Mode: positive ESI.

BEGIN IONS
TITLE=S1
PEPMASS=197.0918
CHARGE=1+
56.050 23 C3H6N+
59.050 100 C3H7O+
74.060 4
102.055 6 C4H8NO2+
103.075 43 C5H11O2+
126.955 7
133.065 13
150.091 14
151.076 4
151.086 19 C8H11N2O+
172.953 5
174.984 12
179.082 6 C9H11N2O2+
197.093 24 C9H13N2O3+ precursor
END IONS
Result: The ion is C9H13N2O3+. Estimated probability 0.94. Observed at 56 s.

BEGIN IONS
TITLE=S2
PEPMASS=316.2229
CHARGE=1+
70.066 4 C4H8N+
86.097 100 C5H12N+
87.044 6 C4H7O2+
116.071 2
199.181 43 C11H23N2O+
203.139 5 C9H19N2O3+
227.176 11 C12H23N2O2+
END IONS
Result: C15H30N3O4+; most likely C15H29N3O4 as [M+H]+. No structure assigned. Class: Polypeptides. Estimated probability 1.00. Observed at 89 s.
Candidates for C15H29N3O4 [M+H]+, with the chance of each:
- Ile-Ile-Ala, CCC(C)C(N)C(=O)NC(C(=O)NC(C)C(=O)O)C(C)CC (0.09)
- Leu-Leu-Ala, CC(C)CC(N)C(=O)NC(CC(C)C)C(=O)NC(C)C(=O)O (0.06)
- Ile-Leu-Ala, CCC(C)C(N)C(=O)NC(CC(C)C)C(=O)NC(C)C(=O)O (0.06)
- Leu-Ile-Ala, CCC(C)C(NC(=O)C(N)CC(C)C)C(=O)NC(C)C(=O)O (0.05)
- something else (0.74)

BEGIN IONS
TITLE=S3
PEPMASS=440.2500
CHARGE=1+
70.065 100 C4H8N+
127.087 79 C6H11N2O+
155.082 73 C7H11N2O2+
169.794 6
206.091 7
399.286 7
END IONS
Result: C20H34N5O6+; most likely C20H33N5O6 as [M+H]+. No structure assigned. Class: Polypeptides. Estimated probability 0.98. Observed at 88 s.
Candidates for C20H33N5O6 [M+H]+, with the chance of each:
- CCC(C)C(NC(=O)C1CCCN1C(=O)C1CCCN1C(=O)CN)C(=O)NCC(=O)O (in silico) (0.08)
- CC(C)CC(NC(=O)C1CCCN1C(=O)C1CCCN1C(=O)CN)C(=O)NCC(=O)O (in silico) (0.04)
- something else (0.88)

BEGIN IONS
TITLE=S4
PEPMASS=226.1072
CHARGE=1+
72.081 11 C4H10N+
84.960 9
100.076 17 C5H10NO+
100.112 33
126.055 14 C6H8NO2+
162.008 10
163.075 10 C10H11O2+
180.101 35 C10H14NO2+
184.969 16
191.070 71 C11H11O3+
203.938 30
208.098 47 C11H14NO3+
208.942 10
226.108 100 C11H16NO4+ precursor
END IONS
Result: The ion is C11H16NO4+. Estimated probability 0.99. Observed at 75 s.

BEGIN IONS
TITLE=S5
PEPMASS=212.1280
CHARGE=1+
70.065 10 C4H8N+
105.033 7 C7H5O+
112.076 100 C6H10NO+
113.060 6 C6H9O2+
147.092 5
149.060 17 C9H9O2+
166.086 6 C9H12NO2+
175.087 8
188.925 6
193.098 7
193.929 6
194.082 6
194.118 10 C11H16NO2+
212.128 28 C11H18NO3+ precursor
END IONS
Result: The ion is C11H18NO3+. Estimated probability 1.00. Observed at 79 s.

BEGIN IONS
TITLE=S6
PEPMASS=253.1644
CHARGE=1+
59.050 12 C3H7O+
70.065 3
81.868 2
87.044 3 C4H7O2+
89.060 100 C4H9O2+
103.076 2 C5H11O2+
107.070 4 C4H11O3+
133.086 43 C6H13O3+
136.076 4
151.097 5 C6H15O4+
177.113 4 C8H17O4+
178.200 3
195.123 25 C8H19O5+
208.097 3
END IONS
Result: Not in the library, but it fragments like Tetraethyleneglycol monobutyl ether (CCCCOCCOCCOCCOCCO) offset by +1.9793 = +O -CH2. Likely C11H24O6, observed as [M+H]+. The formula is firmer than the structure. Observed at 86 s.

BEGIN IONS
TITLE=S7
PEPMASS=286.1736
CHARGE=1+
70.065 85 C4H8N+
86.096 5 C5H12N+
87.044 54 C4H7O2+
91.926 5
91.931 4
116.071 4 C5H10NO2+
127.086 100 C6H11N2O+
131.070 6 C6H11O3+
155.082 46 C7H11N2O2+
173.090 3
219.122 4
229.154 22 C11H21N2O3+
252.939 4
286.174 5 C13H24N3O4+ precursor
END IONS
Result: C13H24N3O4+; most likely C13H23N3O4 as [M+H]+. No structure assigned. Class: Polypeptides. Estimated probability 0.96. Observed at 62 s.

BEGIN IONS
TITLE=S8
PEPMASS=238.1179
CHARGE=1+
55.935 4
70.065 100 C4H8N+
72.081 5 C4H10N+
89.060 9
95.060 50 C5H7N2+
100.871 5
117.120 5
141.066 6 C6H9N2O2+
155.975 5
169.817 5
173.157 5
192.113 57 C10H14N3O+
206.123 5
238.118 24 C11H16N3O3+ precursor
END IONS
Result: C11H16N3O3+; most likely C11H15N3O3 as [M+H]+. No structure assigned. Class: Carboxylic acids and derivatives. Estimated probability 0.96. Observed at 69 s.

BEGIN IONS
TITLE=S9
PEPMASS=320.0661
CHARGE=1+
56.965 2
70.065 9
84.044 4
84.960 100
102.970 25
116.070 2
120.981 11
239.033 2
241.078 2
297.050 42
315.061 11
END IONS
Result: Unknown. Observed at 112 s.

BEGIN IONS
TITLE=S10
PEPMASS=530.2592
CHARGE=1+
70.065 100 C4H8N+
98.060 4
116.071 17 C5H10NO2+
126.055 17 C6H8NO2+
127.086 7 C6H11N2O+
136.076 37 C8H10NO+
155.082 19 C7H11N2O2+
173.092 13 C7H13N2O3+
213.123 28 C10H17N2O3+
233.129 23 C13H17N2O2+
261.123 20 C14H17N2O3+
270.144 17 C12H20N3O4+
367.195 24
530.259 13 C26H36N5O7+ precursor
END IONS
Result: C26H36N5O7+; most likely C26H35N5O7 as [M+H]+. No structure assigned. Class: Polypeptides. Estimated probability 1.00. Observed at 117 s.
Candidates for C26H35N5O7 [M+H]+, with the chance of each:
- NC(Cc1ccc(O)cc1)C(=O)N1CCCC1C(=O)N1CCCC1C(=O)NCC(=O)N1CCCC1C(=O)O (in silico) (0.19)
- something else (0.81)

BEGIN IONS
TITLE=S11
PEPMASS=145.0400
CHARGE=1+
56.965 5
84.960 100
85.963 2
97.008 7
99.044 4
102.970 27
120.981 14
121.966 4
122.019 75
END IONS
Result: Not annotated. Observed at 87 s.

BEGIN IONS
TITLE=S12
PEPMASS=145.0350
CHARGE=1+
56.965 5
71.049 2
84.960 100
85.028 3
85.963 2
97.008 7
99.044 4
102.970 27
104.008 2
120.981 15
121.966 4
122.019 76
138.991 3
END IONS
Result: Unknown. Observed at 55 s.

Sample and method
Sample origin: Homo sapiens
MS platform: Q Exactive
Preparation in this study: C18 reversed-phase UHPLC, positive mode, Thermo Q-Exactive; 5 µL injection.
Sample metadata: time: 19:00; method: C18 reversed-phase, positive mode, Q Exactive
Study: SEED - - part 1 Jan 2018
